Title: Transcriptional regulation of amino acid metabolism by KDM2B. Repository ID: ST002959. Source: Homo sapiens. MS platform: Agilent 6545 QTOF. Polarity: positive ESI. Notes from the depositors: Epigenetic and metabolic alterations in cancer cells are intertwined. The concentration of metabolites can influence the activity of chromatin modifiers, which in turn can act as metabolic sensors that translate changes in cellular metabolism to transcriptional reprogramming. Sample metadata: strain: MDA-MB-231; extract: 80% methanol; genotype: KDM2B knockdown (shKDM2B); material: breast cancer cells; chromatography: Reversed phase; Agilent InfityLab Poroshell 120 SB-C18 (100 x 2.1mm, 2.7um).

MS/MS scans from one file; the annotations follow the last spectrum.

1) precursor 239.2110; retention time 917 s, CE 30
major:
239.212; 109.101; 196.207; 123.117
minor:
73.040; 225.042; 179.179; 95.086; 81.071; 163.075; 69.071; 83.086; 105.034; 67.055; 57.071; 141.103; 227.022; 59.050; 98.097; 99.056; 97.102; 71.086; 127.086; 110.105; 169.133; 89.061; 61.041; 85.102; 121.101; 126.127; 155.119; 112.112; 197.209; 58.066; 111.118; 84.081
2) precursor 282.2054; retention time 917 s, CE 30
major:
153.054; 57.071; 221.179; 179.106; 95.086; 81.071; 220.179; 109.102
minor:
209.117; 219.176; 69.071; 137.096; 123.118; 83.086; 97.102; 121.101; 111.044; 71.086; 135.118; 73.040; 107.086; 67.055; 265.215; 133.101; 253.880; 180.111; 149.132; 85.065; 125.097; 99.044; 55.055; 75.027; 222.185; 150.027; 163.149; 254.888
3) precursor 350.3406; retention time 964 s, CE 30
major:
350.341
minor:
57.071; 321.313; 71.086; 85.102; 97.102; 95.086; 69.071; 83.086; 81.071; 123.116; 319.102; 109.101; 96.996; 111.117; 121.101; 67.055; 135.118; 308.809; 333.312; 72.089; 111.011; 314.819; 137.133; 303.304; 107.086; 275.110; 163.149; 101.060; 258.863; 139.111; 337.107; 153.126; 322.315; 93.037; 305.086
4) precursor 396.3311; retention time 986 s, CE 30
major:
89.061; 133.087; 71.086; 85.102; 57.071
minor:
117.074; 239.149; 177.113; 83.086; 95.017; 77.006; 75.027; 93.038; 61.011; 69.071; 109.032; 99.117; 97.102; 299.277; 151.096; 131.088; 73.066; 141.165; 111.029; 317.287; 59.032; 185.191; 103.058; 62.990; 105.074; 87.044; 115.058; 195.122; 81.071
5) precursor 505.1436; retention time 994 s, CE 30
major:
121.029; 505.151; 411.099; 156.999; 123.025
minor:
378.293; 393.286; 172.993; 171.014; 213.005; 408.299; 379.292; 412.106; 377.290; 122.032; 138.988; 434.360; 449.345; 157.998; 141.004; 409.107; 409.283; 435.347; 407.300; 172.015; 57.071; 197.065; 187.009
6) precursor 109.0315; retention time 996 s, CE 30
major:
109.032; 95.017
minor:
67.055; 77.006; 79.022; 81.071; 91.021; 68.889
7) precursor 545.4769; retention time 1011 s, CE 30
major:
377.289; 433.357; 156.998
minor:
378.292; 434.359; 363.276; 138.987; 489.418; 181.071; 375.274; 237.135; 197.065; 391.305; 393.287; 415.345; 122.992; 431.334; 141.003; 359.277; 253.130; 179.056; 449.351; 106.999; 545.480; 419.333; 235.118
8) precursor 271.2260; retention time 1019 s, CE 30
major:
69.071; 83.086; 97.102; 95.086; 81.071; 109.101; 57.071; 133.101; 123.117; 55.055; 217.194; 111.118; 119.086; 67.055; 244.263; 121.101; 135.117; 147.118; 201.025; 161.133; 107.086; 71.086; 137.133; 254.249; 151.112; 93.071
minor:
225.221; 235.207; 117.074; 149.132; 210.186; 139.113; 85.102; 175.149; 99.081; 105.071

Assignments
1 (239.2110): The ion is best explained as C14H27N2O+.
Peak assignments: 57.071 C4H9+ loss of C10H18N2O | 59.050 C3H7O+ loss of C11H20N2 | 67.055 C5H7+ loss of C9H20N2O | 69.071 C5H9+ loss of C9H18N2O | 73.040 C2H5N2O+ loss of C12H22 | 81.071 C6H9+ loss of C8H18N2O | 83.086 C6H11+ loss of C8H16N2O | 95.086 C7H11+ loss of C7H16N2O | 98.097 C6H12N+ loss of C8H15NO | 99.056 C4H7N2O+ loss of C10H20 | 105.034 C7H5O+ loss of C7H22N2 | 109.101 C8H13+ loss of C6H14N2O | 123.117 C9H15+ loss of C5H12N2O | 141.103 C7H13N2O+ loss of C7H14 | 179.179 C13H23+ loss of CH4N2O | 196.207 C13H26N+ loss of HNCO | 239.212 C14H27N2O+ precursor
2 (282.2054): Ion C16H28NO3+, likely [M+NH4]+ of C16H24O3; structure open. Estimated probability 0.96.
Peak assignments: 55.055 C4H7+ | 57.071 C4H9+ | 67.055 C5H7+ | 69.071 C5H9+ | 71.086 C5H11+ | 81.071 C6H9+ | 83.086 C6H11+ loss of C10H17NO3 | 85.065 C5H9O+ loss of C11H19NO2 | 95.086 C7H11+ loss of C9H17NO3 | 97.102 C7H13+ loss of C9H15NO3 | 99.044 C5H7O2+ loss of C11H21NO | 107.086 C8H11+ loss of C8H17NO3 | 109.102 C8H13+ loss of C8H15NO3 | 111.044 C6H7O2+ loss of C10H21NO | 121.101 C9H13+ loss of C7H15NO3 | 123.118 C9H15+ loss of C7H13NO3 | 125.097 C8H13O+ loss of C8H15NO2 | 133.101 C10H13+ loss of C6H15NO3 | 135.118 C10H15+ loss of C6H13NO3 | 137.096 C9H13O+ loss of C7H15NO2 | 149.132 C11H17+ loss of C5H11NO3 | 153.054 C8H9O3+ loss of C8H19N | 219.176 C15H23O+ loss of CH5NO2
3 (350.3406): Ion formula C23H44NO+; adduct and structure open.
Peak assignments: 57.071 C4H9+ | 67.055 C5H7+ | 69.071 C5H9+ | 71.086 C5H11+ | 81.071 C6H9+ | 83.086 C6H11+ | 85.102 C6H13+ | 95.086 C7H11+ | 97.102 C7H13+ | 107.086 C8H11+ | 109.101 C8H13+ | 111.117 C8H15+ | 121.101 C9H13+ | 123.116 C9H15+ | 135.118 C10H15+ | 137.133 C10H17+ | 139.111 C9H15O+ | 163.149 C12H19+ loss of C11H25NO | 350.341 C23H44NO+ precursor
4 (396.3311): Ion C20H46NO6+, likely [M+NH4]+ of C20H42O6; structure open. Class: Organooxygen compounds.
Chance of each structure for C20H42O6 [M+NH4]+: 2-[2-[2-[2-(2-decoxyethoxy)ethoxy]ethoxy]ethoxy]ethanol, CCCCCCCCCCOCCOCCOCCOCCOCCO: 0.52 | CCCCC(C)CCCCOCCOCCOCCOCCOCCO: 0.06 | CCCCCCC(C)CCOCCOCCOCCOCCOCCO: 0.05 | CC(C)CCCCCCCOCCOCCOCCOCCOCCO: 0.04 | CCCCCC(C)CCCOCCOCCOCCOCCOCCO: 0.04 | none of these: 0.29
Peak assignments: 57.071 C4H9+ | 69.071 C5H9+ | 71.086 C5H11+ | 83.086 C6H11+ | 85.102 C6H13+ | 89.061 C4H9O2+ | 97.102 C7H13+ | 99.117 C7H15+ | 133.087 C6H13O3+ | 177.113 C8H17O4+ | 239.149 C10H23O6+ loss of C10H23N
5 (505.1436): Unknown.
6 (109.0315): Ion C3H9O2S+, likely [M+H]+ of C3H8O2S; structure open. Estimated probability 0.97.
Chance of each structure for C3H8O2S [M+H]+: C=S(C)(=O)OC: 0.15 | CS(C)(=O)=CO: 0.06 | 1-methylsulfonylethane, CCS(C)(=O)=O: 0.04 | none of these: 0.75
Peak assignments: 77.006 C2H5OS+ loss of CH4O | 79.022 C2H7OS+ loss of CH2O | 91.021 C3H7OS+ loss of H2O | 95.017 C2H7O2S+ loss of CH2 | 109.032 C3H9O2S+ precursor
7 (545.4769): Not annotated.
8 (271.2260): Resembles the [M+H]+ spectrum of FA 16:1 (m/z 255.2319); the precursor differs by +O. Ion C16H31O3+, neutral C16H30O3. Treat the relationship as a lead only.
Peak assignments: 55.055 C4H7+ | 57.071 C4H9+ | 67.055 C5H7+ | 69.071 C5H9+ | 71.086 C5H11+ | 81.071 C6H9+ loss of C10H22O3 | 83.086 C6H11+ loss of C10H20O3 | 85.102 C6H13+ loss of C10H18O3 | 93.071 C7H9+ loss of C9H22O3 | 95.086 C7H11+ loss of C9H20O3 | 97.102 C7H13+ loss of C9H18O3 | 99.081 C6H11O+ loss of C10H20O2 | 107.086 C8H11+ loss of C8H20O3 | 109.101 C8H13+ loss of C8H18O3 | 111.118 C8H15+ loss of C8H16O3 | 121.101 C9H13+ loss of C7H18O3 | 123.117 C9H15+ loss of C7H16O3 | 135.117 C10H15+ loss of C6H16O3 | 137.133 C10H17+ loss of C6H14O3 | 139.113 C9H15O+ loss of C7H16O2 | 149.132 C11H17+ loss of C5H14O3
